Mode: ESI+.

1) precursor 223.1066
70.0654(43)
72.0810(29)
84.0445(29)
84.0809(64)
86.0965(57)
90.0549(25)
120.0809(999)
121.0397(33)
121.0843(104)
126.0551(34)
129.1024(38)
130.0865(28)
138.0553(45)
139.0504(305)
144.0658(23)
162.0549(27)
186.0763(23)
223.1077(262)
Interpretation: Likely formula C11H14N2O3 ([M+H]+, ion C11H15N2O3+). Likely class: Carboxylic acids and derivatives. Eluted at 37 s.
Structure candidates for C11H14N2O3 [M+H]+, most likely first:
Glycyl-phenylalanine, NCC(=O)NC(Cc1ccccc1)C(=O)O: 0.25
2-(pentanoylamino)pyridine-3-carboxylic acid, CCCCC(=O)Nc1ncccc1C(=O)O: 0.03
not listed: 0.72
Peaks:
223.1077 C11H15N2O3+ precursor
139.0504 C6H7N2O2+ (C5H8O lost)
138.0553 C7H8NO2+ (C4H7NO lost)
120.0809 C8H10N+
86.0965 C5H12N+
84.0809 C5H10N+
70.0654 C4H8N+

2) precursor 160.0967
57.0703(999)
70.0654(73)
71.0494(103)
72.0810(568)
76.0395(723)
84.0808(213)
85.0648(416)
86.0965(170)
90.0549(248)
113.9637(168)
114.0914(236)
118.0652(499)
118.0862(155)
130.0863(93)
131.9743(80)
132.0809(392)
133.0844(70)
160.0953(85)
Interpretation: Likely formula C7H13NO3 ([M+H]+, ion C7H14NO3+). Likely class: Carboxylic acids and derivatives. Eluted at 59 s.
Structure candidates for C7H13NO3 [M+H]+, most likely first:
Gly-C5:0, CCCCC(=O)NCC(=O)O: 0.29
Isovalerylglycine, CC(C)CC(=O)NCC(=O)O: 0.15
2-methylbutyrylglycine, CCC(C)C(=O)NCC(=O)O: 0.05
not listed: 0.51
Peaks:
160.0953 C7H14NO3+ precursor
130.0863 C6H12NO2+ (CH2O lost)
118.0862 C5H12NO2+ (C2H2O lost)
114.0914 C6H12NO+ (CH2O2 lost)
90.0549 C3H8NO2+ (C4H6O lost)
86.0965 C5H12N+ (C2H2O3 lost)
85.0648 C5H9O+ (C2H5NO2 lost)
84.0808 C5H10N+ (C2H4O3 lost)
76.0395 C2H6NO2+ (C5H8O lost)
72.0810 C4H10N+ (C3H4O3 lost)
71.0494 C4H7O+ (C3H7NO2 lost)
70.0654 C4H8N+ (C3H6O3 lost)
57.0703 C4H9+

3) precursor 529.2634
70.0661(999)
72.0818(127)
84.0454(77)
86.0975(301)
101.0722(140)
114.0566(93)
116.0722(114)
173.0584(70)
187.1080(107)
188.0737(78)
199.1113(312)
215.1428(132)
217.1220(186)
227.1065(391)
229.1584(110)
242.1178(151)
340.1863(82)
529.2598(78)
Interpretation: Likely formula C22H36N6O9 ([M+H]+, ion C22H37N6O9+). Likely class: Polypeptides. Eluted at 63 s.
Peaks:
529.2598 C22H37N6O9+ precursor
340.1863 C16H26N3O5+
242.1178 C15H16NO2+
229.1584 C16H21O+
227.1065 C15H15O2+
217.1220 C14H17O2+
215.1428 C15H19O+
199.1113 C14H15O+
187.1080 C8H15N2O3+
101.0722 C4H9N2O+
86.0975 C5H12N+
84.0454 C4H6NO+
72.0818 C4H10N+
70.0661 C4H8N+

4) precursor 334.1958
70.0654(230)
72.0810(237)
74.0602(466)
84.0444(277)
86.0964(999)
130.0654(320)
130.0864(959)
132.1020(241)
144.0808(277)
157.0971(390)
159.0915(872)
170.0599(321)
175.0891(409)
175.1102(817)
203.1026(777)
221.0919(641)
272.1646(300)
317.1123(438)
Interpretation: The ion is C14H28N3O6+. Eluted at 70 s.
Peaks:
221.0919 C11H13N2O3+
203.1026 C8H15N2O4+
175.1102 C10H13N3+•
170.0599 C11H8NO+
159.0915 C10H11N2+
157.0971 C7H13N2O2+
144.0808 C10H10N+
132.1020 C6H14NO2+
130.0864 C6H12NO2+
130.0654 C9H8N+
86.0964 C5H12N+
84.0444 C4H6NO+
74.0602 C3H8NO+
72.0810 C4H10N+
70.0654 C4H8N+

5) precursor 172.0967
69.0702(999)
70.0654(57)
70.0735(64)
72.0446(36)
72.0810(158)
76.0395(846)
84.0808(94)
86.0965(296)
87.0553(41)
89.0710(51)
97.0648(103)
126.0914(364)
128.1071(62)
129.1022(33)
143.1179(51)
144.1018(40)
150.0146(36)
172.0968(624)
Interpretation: Likely formula C8H13NO3 ([M+H]+, ion C8H14NO3+). Likely class: Carboxylic acids and derivatives. Eluted at 109 s.
Peaks:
172.0968 C8H14NO3+ precursor
128.1071 C7H14NO+ (CO2 lost)
126.0914 C7H12NO+ (CH2O2 lost)
97.0648 C6H9O+ (C2H5NO2 lost)
86.0965 C5H12N+ (C3H2O3 lost)
84.0808 C5H10N+ (C3H4O3 lost)
76.0395 C2H6NO2+ (C6H8O lost)
72.0810 C4H10N+
70.0654 C4H8N+
69.0702 C5H9+

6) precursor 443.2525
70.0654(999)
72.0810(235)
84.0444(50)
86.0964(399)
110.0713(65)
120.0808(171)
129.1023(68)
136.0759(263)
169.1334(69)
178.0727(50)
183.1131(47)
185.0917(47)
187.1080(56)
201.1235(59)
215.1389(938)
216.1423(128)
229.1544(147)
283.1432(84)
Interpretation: Likely formula C20H34N4O7 ([M+H]+, ion C20H35N4O7+). Eluted at 110 s.
Peaks:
283.1432 C17H19N2O2+
229.1544 C11H21N2O3+
215.1389 C10H19N2O3+
201.1235 C9H17N2O3+
187.1080 C8H15N2O3+
185.0917 C8H13N2O3+
183.1131 C9H15N2O2+
169.1334 C9H17N2O+
136.0759 C8H10NO+
129.1023 C6H13N2O+
120.0808 C8H10N+
110.0713 C5H8N3+
86.0964 C5H12N+
84.0444 C4H6NO+
72.0810 C4H10N+
70.0654 C4H8N+

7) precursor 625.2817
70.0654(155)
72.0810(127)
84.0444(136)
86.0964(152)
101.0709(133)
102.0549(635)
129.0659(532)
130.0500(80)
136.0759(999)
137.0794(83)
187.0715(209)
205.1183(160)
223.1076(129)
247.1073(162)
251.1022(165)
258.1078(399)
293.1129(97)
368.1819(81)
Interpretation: Likely formula C27H40N6O11 ([M+H]+, ion C27H41N6O11+). Eluted at 115 s.
Structure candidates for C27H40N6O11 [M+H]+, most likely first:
CC(N)C(=O)NCC(=O)NC(CCC(=O)O)C(=O)NC(Cc1ccc(O)cc1)C(=O)NC(CO)C(=O)NC(C(=O)O)C(C)C (in silico): 0.12
CC(NC(=O)CN)C(=O)NC(CCC(=O)O)C(=O)NC(Cc1ccc(O)cc1)C(=O)NC(CO)C(=O)NC(C(=O)O)C(C)C (in silico): 0.06
not listed: 0.82
Peaks:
368.1819 C17H26N3O6+
258.1078 C10H16N3O5+
247.1073 C13H15N2O3+
223.1076 C11H15N2O3+
136.0759 C8H10NO+
130.0500 C5H8NO3+
129.0659 C5H9N2O2+
102.0549 C4H8NO2+
101.0709 C4H9N2O+
86.0964 C5H12N+
84.0444 C4H6NO+
72.0810 C4H10N+
70.0654 C4H8N+

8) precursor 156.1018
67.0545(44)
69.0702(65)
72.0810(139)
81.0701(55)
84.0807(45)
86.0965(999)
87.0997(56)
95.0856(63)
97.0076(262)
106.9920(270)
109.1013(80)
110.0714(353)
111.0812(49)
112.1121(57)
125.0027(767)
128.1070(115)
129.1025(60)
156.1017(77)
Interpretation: The ion is C8H14NO2+. Eluted at 127 s.
Peaks:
156.1017 C8H14NO2+ precursor
128.1070 C7H14NO+ (CO lost)
112.1121 C7H14N+ (CO2 lost)
111.0812 C7H11O+ (CH3NO lost)
95.0856 C7H11+ (CH3NO2 lost)
86.0965 C5H12N+ (C3H2O2 lost)
84.0807 C5H10N+ (C3H4O2 lost)
81.0701 C6H9+ (C2H5NO2 lost)
72.0810 C4H10N+ (C4H4O2 lost)
69.0702 C5H9+ (C3H5NO2 lost)
67.0545 C5H7+ (C3H7NO2 lost)

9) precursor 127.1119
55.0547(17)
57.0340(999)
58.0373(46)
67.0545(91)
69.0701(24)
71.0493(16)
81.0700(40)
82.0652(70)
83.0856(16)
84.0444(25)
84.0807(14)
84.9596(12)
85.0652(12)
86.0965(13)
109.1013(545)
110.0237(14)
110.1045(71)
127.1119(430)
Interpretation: Likely formula C8H14O ([M+H]+, ion C8H15O+). Likely class: Organooxygen compounds. Eluted at 132 s.
Structure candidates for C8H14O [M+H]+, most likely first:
octenal, CCCCCC=CC=O: 0.48
oct-6-en-3-one, CC=CCCC(=O)CC: 0.07
5-methylhept-2-enal, CCC(C)CC=CC=O: 0.03
not listed: 0.42
Peaks:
127.1119 C8H15O+ precursor
109.1013 C8H13+ (H2O lost)
81.0700 C6H9+ (C2H6O lost)
67.0545 C5H7+ (C3H8O lost)
57.0340 C3H5O+ (C5H10 lost)

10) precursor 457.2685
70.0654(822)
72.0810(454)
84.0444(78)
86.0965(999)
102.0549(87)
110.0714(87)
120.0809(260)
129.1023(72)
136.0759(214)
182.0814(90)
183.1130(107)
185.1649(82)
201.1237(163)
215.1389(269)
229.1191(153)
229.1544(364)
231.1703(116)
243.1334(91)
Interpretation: The ion is C21H37N4O7+. Eluted at 133 s.
Peaks:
243.1334 C11H19N2O4+
231.1703 C11H23N2O3+
229.1544 C11H21N2O3+
229.1191 C10H17N2O4+
215.1389 C10H19N2O3+
201.1237 C9H17N2O3+
185.1649 C10H21N2O+
183.1130 C9H15N2O2+
182.0814 C9H12NO3+
136.0759 C8H10NO+
129.1023 C6H13N2O+
120.0809 C8H10N+
110.0714 C5H8N3+
102.0549 C4H8NO2+
86.0965 C5H12N+
84.0444 C4H6NO+
72.0810 C4H10N+
70.0654 C4H8N+

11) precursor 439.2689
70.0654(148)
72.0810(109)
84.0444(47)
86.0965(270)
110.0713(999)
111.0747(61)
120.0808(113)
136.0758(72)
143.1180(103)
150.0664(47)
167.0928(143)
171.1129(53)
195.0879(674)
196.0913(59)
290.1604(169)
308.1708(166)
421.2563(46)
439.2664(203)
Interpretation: Likely formula C20H34N6O5 ([M+H]+, ion C20H35N6O5+). Likely class: Polypeptides. Eluted at 138 s.
Peaks:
439.2664 C20H35N6O5+ precursor
421.2563 C20H33N6O4+ (H2O lost)
308.1708 C14H22N5O3+
290.1604 C14H20N5O2+
195.0879 C8H11N4O2+
171.1129 C8H15N2O2+
167.0928 C7H11N4O+
150.0664 C7H8N3O+
143.1180 C7H15N2O+
136.0758 C8H10NO+
120.0808 C8H10N+
110.0713 C5H8N3+
86.0965 C5H12N+
84.0444 C4H6NO+
72.0810 C4H10N+
70.0654 C4H8N+

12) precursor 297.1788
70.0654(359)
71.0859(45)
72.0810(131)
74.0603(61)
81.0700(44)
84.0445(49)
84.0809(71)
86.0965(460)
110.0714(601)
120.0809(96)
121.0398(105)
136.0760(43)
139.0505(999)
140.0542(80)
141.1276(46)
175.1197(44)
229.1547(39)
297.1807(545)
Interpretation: The ion is C15H25N2O4+. Eluted at 141 s.
Peaks:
297.1807 C15H25N2O4+ precursor
141.1276 C9H17O+
139.0505 C6H7N2O2+
136.0760 C8H10NO+
121.0398 C6H5N2O+
120.0809 C8H10N+
86.0965 C5H12N+
84.0809 C5H10N+
84.0445 C4H6NO+
81.0700 C6H9+
74.0603 C3H8NO+
72.0810 C4H10N+
71.0859 C5H11+
70.0654 C4H8N+

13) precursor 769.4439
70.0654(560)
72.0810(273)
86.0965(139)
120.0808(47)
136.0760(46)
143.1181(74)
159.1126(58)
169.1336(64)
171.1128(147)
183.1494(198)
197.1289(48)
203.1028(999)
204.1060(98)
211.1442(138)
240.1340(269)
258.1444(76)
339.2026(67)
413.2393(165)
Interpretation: Likely formula C35H60N8O11 ([M+H]+, ion C35H61N8O11+). Likely class: Polypeptides. Eluted at 147 s.
Peaks:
240.1340 C11H18N3O3+
211.1442 C11H19N2O2+
197.1289 C10H17N2O2+
183.1494 C10H19N2O+
171.1128 C8H15N2O2+
169.1336 C9H17N2O+
159.1126 C7H15N2O2+
143.1181 C7H15N2O+
136.0760 C8H10NO+
120.0808 C8H10N+
86.0965 C5H12N+
72.0810 C4H10N+
70.0654 C4H8N+

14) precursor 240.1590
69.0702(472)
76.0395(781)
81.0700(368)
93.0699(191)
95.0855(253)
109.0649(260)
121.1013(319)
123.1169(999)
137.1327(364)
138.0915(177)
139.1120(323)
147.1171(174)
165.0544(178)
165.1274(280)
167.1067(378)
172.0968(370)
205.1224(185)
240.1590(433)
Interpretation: Likely formula C13H21NO3 ([M+H]+, ion C13H22NO3+). Likely class: Carboxylic acids and derivatives. Eluted at 156 s.
Structure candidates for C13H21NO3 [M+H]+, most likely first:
CC(C)=CCCC(C)=CCC(=O)NCC(=O)O (in silico): 0.16
not listed: 0.84
Peaks:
240.1590 C13H22NO3+ precursor
205.1224 C13H17O2+ (H2O + NH3 lost)
172.0968 C8H14NO3+ (C5H8 lost)
167.1067 C10H15O2+ (C3H7NO lost)
165.1274 C11H17O+ (C2H5NO2 lost)
147.1171 C11H15+ (C2H7NO3 lost)
139.1120 C9H15O+
138.0915 C8H12NO+
137.1327 C10H17+
123.1169 C9H15+
121.1013 C9H13+
109.0649 C7H9O+
95.0855 C7H11+
93.0699 C7H9+
81.0700 C6H9+
76.0395 C2H6NO2+
69.0702 C5H9+

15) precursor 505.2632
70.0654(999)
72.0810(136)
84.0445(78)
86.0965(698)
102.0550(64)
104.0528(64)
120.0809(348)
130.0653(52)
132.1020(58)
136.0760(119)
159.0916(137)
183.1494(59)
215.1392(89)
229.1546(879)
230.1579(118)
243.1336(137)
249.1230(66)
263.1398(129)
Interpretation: Likely formula C25H36N4O7 ([M+H]+, ion C25H37N4O7+). Eluted at 156 s.
Peaks:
263.1398 C14H19N2O3+
249.1230 C13H17N2O3+
243.1336 C11H19N2O4+
229.1546 C11H21N2O3+
215.1392 C10H19N2O3+
183.1494 C10H19N2O+
159.0916 C10H11N2+
136.0760 C8H10NO+
132.1020 C6H14NO2+
130.0653 C9H8N+
120.0809 C8H10N+
102.0550 C4H8NO2+
86.0965 C5H12N+
84.0445 C4H6NO+
72.0810 C4H10N+
70.0654 C4H8N+

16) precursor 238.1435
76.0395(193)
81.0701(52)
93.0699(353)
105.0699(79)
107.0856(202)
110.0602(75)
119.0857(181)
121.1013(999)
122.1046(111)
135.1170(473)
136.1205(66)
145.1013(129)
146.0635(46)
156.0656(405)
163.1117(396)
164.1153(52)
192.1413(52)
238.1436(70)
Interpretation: The ion is C13H20NO3+. Likely class: Carboxylic acids and derivatives. Eluted at 163 s.
Peaks:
238.1436 C13H20NO3+ precursor
163.1117 C11H15O+ (C2H5NO2 lost)
156.0656 C7H10NO3+ (C6H10 lost)
145.1013 C11H13+ (C2H7NO3 lost)
135.1170 C10H15+
121.1013 C9H13+
119.0857 C9H11+
110.0602 C6H8NO+
107.0856 C8H11+
105.0699 C8H9+
93.0699 C7H9+
81.0701 C6H9+
76.0395 C2H6NO2+

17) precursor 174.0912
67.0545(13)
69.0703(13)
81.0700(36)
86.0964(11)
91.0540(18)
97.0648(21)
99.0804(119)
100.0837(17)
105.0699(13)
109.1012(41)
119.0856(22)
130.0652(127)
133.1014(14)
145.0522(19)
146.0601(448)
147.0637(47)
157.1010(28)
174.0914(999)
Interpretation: The ion is C11H12NO+. Eluted at 174 s.
Peaks:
174.0914 C11H12NO+ precursor
146.0601 C9H8NO+ (C2H4 lost)
130.0652 C9H8N+ (C2H4O lost)
119.0856 C9H11+ (C2HNO lost)
97.0648 C6H9O+ (C5H3N lost)
91.0540 C7H7+ (C4H5NO lost)
81.0700 C6H9+ (C5H3NO lost)

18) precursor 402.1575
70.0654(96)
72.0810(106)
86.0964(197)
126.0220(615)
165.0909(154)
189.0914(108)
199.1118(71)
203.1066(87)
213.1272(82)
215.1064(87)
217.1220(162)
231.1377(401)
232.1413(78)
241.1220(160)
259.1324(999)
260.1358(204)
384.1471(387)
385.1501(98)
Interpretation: Likely formula C18H27NO7S ([M+H]+, ion C18H28NO7S+). Eluted at 175 s.
Structure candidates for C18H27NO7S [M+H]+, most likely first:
CC1=C(C)C(=O)C(CCC(C)(O)CCC(=O)NCCS(=O)(=O)O)=C(C)C1=O (in silico): 0.11
not listed: 0.89
Peaks:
384.1471 C18H26NO6S+ (H2O lost)
259.1324 C16H19O3+
241.1220 C16H17O2+
231.1377 C15H19O2+
217.1220 C14H17O2+
215.1064 C14H15O2+
213.1272 C15H17O+
203.1066 C13H15O2+
199.1118 C14H15O+
189.0914 C12H13O2+
165.0909 C10H13O2+
126.0220 C2H8NO3S+
86.0964 C5H12N+
72.0810 C4H10N+
70.0654 C4H8N+

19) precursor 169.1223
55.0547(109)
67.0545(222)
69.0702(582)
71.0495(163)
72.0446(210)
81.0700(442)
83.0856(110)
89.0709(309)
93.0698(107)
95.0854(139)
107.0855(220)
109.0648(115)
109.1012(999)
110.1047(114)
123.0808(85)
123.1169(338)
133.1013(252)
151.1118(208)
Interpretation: The ion is C10H17O2+. Possibly formed in the source. Eluted at 178 s.
Peaks:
151.1118 C10H15O+ (H2O lost)
133.1013 C10H13+ (2 H2O lost)
123.1169 C9H15+ (CH2O2 lost)
123.0808 C8H11O+ (C2H6O lost)
109.1012 C8H13+ (C2H4O2 lost)
109.0648 C7H9O+ (C3H8O lost)
107.0855 C8H11+ (C2H6O2 lost)
95.0854 C7H11+ (C3H6O2 lost)
93.0698 C7H9+ (C3H8O2 lost)
83.0856 C6H11+ (C4H6O2 lost)
81.0700 C6H9+ (C4H8O2 lost)
71.0495 C4H7O+ (C6H10O lost)
69.0702 C5H9+
67.0545 C5H7+
55.0547 C4H7+

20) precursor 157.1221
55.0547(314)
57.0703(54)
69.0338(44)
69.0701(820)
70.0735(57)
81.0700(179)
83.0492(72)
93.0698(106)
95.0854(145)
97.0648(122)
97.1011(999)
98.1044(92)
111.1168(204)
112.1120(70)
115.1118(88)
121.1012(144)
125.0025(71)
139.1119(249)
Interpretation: The ion is C9H17O2+. Eluted at 190 s.
Peaks:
139.1119 C9H15O+ (H2O lost)
121.1012 C9H13+ (2 H2O lost)
115.1118 C7H15O+ (C2H2O lost)
111.1168 C8H15+ (CH2O2 lost)
97.1011 C7H13+ (C2H4O2 lost)
97.0648 C6H9O+ (C3H8O lost)
95.0854 C7H11+ (C2H6O2 lost)
93.0698 C7H9+ (C2H8O2 lost)
83.0492 C5H7O+ (C4H10O lost)
81.0700 C6H9+ (C3H8O2 lost)
69.0701 C5H9+ (C4H8O2 lost)
69.0338 C4H5O+ (C5H12O lost)
57.0703 C4H9+
55.0547 C4H7+

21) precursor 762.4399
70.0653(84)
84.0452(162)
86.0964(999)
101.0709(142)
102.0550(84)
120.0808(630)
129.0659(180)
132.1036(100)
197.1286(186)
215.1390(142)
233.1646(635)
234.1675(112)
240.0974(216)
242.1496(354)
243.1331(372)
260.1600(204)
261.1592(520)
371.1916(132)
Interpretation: Likely formula C37H59N7O10 ([M+H]+, ion C37H60N7O10+). Eluted at 194 s.
Peaks:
261.1592 C15H21N2O2+
243.1331 C11H19N2O4+
242.1496 C11H20N3O3+
233.1646 C14H21N2O+
215.1390 C10H19N2O3+
197.1286 C10H17N2O2+
129.0659 C5H9N2O2+
120.0808 C8H10N+
102.0550 C4H8NO2+
101.0709 C4H9N2O+
86.0964 C5H12N+
84.0452 C4H6NO+
70.0653 C4H8N+

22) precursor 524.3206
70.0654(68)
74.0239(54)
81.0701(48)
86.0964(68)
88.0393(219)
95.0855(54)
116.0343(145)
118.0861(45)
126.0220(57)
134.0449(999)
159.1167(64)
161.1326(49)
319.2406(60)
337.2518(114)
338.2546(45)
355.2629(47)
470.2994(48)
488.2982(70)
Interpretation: Likely formula C28H45NO8 ([M+H]+, ion C28H46NO8+). Likely class: Steroids and steroid derivatives. Eluted at 213 s.
Peaks:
488.2982 C28H42NO6+ (2 H2O lost)
355.2629 C24H35O2+
161.1326 C12H17+
159.1167 C12H15+
134.0449 C4H8NO4+
118.0861 C5H12NO2+
116.0343 C4H6NO3+
95.0855 C7H11+
88.0393 C3H6NO2+
86.0964 C5H12N+
81.0701 C6H9+
74.0239 C2H4NO2+
70.0654 C4H8N+

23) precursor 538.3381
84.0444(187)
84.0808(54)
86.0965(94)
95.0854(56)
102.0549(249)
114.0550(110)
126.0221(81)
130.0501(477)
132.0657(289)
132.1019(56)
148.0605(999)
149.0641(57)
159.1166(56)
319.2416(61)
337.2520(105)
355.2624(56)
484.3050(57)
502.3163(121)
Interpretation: Likely formula C29H47NO8 ([M+H]+, ion C29H48NO8+). Likely class: Steroids and steroid derivatives. Eluted at 215 s.
Peaks:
502.3163 C29H44NO6+ (2 H2O lost)
484.3050 C29H42NO5+ (3 H2O lost)
355.2624 C24H35O2+
159.1166 C12H15+
148.0605 C5H10NO4+
132.1019 C6H14NO2+
132.0657 C5H10NO3+
130.0501 C5H8NO3+
114.0550 C5H8NO2+
102.0549 C4H8NO2+
95.0854 C7H11+
86.0965 C5H12N+
84.0808 C5H10N+
84.0444 C4H6NO+

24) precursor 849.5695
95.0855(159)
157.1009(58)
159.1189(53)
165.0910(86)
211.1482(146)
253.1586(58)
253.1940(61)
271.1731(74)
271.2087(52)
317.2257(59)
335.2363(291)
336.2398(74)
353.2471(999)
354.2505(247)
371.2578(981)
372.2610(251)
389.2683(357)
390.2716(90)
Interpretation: The ion is C48H81O12+. Likely class: Steroids and steroid derivatives. Eluted at 217 s.
Structure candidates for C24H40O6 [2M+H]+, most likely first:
CC(CCC(=O)O)C1CCC2C3C(O)C(O)C4CC(O)CCC4(C)C3CC(O)C12C: 0.30
1beta-Hydroxycholic acid, CC(CCC(=O)O)C1CCC2C3C(O)CC4CC(O)CC(O)C4(C)C3CC(O)C12C: 0.07
2b-Hydroxycholate, CC(CCC(=O)O)C1CCC2C3C(O)CC4CC(O)C(O)CC4(C)C3CC(O)C12C: 0.06
CC(CCC(=O)O)C1CCC2C3C(O)CC4(O)CC(O)CCC4(C)C3CC(O)C12C: 0.04
not listed: 0.53
Peaks:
389.2683 C24H37O4+
371.2578 C24H35O3+
353.2471 C24H33O2+
335.2363 C24H31O+
317.2257 C24H29+
253.1940 C19H25+
253.1586 C18H21O+
211.1482 C16H19+
165.0910 C10H13O2+
157.1009 C12H13+
95.0855 C7H11+

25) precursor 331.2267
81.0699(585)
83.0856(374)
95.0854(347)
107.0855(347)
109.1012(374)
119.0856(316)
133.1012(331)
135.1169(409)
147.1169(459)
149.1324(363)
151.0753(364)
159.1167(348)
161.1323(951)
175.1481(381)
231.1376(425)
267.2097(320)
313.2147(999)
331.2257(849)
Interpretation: The ion is C21H31O3+. Likely class: Steroids and steroid derivatives. Eluted at 217 s.
Peaks:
331.2257 C21H31O3+ precursor
313.2147 C21H29O2+ (H2O lost)
267.2097 C20H27+ (CH2O2 + H2O lost)
231.1376 C15H19O2+
175.1481 C13H19+
161.1323 C12H17+
159.1167 C12H15+
151.0753 C9H11O2+
149.1324 C11H17+
147.1169 C11H15+
135.1169 C10H15+
133.1012 C10H13+
119.0856 C9H11+
109.1012 C8H13+
107.0855 C8H11+
95.0854 C7H11+
83.0856 C6H11+
81.0699 C6H9+

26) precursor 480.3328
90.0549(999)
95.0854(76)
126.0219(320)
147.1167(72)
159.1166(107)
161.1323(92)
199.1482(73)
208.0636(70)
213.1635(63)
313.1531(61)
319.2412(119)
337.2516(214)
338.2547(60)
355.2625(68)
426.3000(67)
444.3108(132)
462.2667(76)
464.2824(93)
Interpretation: Likely formula C27H45NO6 ([M+H]+, ion C27H46NO6+). Likely class: Steroids and steroid derivatives. Eluted at 225 s.
Peaks:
444.3108 C27H42NO4+ (2 H2O lost)
426.3000 C27H40NO3+ (3 H2O lost)
355.2625 C24H35O2+
337.2516 C24H33O+
319.2412 C24H31+
213.1635 C16H21+
199.1482 C15H19+
161.1323 C12H17+
159.1166 C12H15+
147.1167 C11H15+
95.0854 C7H11+
90.0549 C3H8NO2+

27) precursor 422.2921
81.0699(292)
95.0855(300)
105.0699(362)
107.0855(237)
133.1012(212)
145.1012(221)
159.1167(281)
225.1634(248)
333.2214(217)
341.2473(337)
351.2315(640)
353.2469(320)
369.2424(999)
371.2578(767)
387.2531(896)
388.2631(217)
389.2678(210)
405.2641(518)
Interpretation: Tentative composition C24H40NO5+. Eluted at 227 s.
Peaks:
405.2641 C24H37O5+ (NH3 lost)
388.2631 C24H36O4+•
387.2531 C24H35O4+ (H2O + NH3 lost)
369.2424 C24H33O3+ (2 H2O + NH3 lost)
351.2315 C24H31O2+ (H9NO3 lost)
341.2473 C23H33O2+ (CH7NO3 lost)
333.2214 C24H29O+ (H11NO4 lost)
225.1634 C17H21+
159.1167 C12H15+
145.1012 C11H13+
133.1012 C10H13+
107.0855 C8H11+
105.0699 C8H9+
95.0855 C7H11+
81.0699 C6H9+

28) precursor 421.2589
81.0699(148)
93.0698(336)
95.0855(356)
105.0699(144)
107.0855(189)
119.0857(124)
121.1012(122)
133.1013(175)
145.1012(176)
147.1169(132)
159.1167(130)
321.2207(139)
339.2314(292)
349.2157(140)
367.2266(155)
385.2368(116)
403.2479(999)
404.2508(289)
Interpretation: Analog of Digitoxigenin (CC12CCC(O)CC1CCC1C2CCC2(C)C(C3=CC(=O)OC3)CCC12O); mass difference +46.0055, +CH2O2. Likely C24H36O6, observed as [M+H]+. Treat the relationship as a lead only. Eluted at 244 s.
Peaks:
403.2479 C24H35O5+ (H2O lost)
385.2368 C24H33O4+ (2 H2O lost)
367.2266 C24H31O3+ (3 H2O lost)
339.2314 C23H31O2+ (CH6O4 lost)
321.2207 C23H29O+
159.1167 C12H15+
147.1169 C11H15+
145.1012 C11H13+
133.1013 C10H13+
121.1012 C9H13+
119.0857 C9H11+
107.0855 C8H11+
105.0699 C8H9+
95.0855 C7H11+
93.0698 C7H9+
81.0699 C6H9+

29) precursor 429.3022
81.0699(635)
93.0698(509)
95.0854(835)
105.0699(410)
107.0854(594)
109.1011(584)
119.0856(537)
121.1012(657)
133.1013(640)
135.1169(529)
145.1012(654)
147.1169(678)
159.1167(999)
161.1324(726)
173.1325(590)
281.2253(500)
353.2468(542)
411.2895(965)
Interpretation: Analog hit: Hecogenin | CC1CCC2(OC1)OC1CC3C4CCC5CC(O)CCC5(C)C4CC(=O)C3(C)C1C2C | [M+H]+ | delta -2.0157 | -H2. Formula C27H40O4, [M+H]+. The link is tentative. Eluted at 256 s.
Peaks:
411.2895 C27H39O3+ (H2O lost)
281.2253 C21H29+
173.1325 C13H17+
161.1324 C12H17+
159.1167 C12H15+
147.1169 C11H15+
145.1012 C11H13+
135.1169 C10H15+
133.1013 C10H13+
121.1012 C9H13+
119.0856 C9H11+
109.1011 C8H13+
107.0854 C8H11+
105.0699 C8H9+
95.0854 C7H11+
93.0698 C7H9+
81.0699 C6H9+

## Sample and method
Organism: Mus musculus
MS platform: Q-Exactive
Preparation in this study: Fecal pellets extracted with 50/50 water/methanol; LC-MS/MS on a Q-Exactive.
Run details: dose: 6 weeks; material: feces; time: collection 5; cage: 7; extract: 50/50 water/methanol; medium: high-fat diet; setting: On counter; treatment: room air control; latitude and longitude as deposited: 32.84 N, 117.26 W; genotype: LDLR knockout
Study: Mouse Fecal Metabolites
Repository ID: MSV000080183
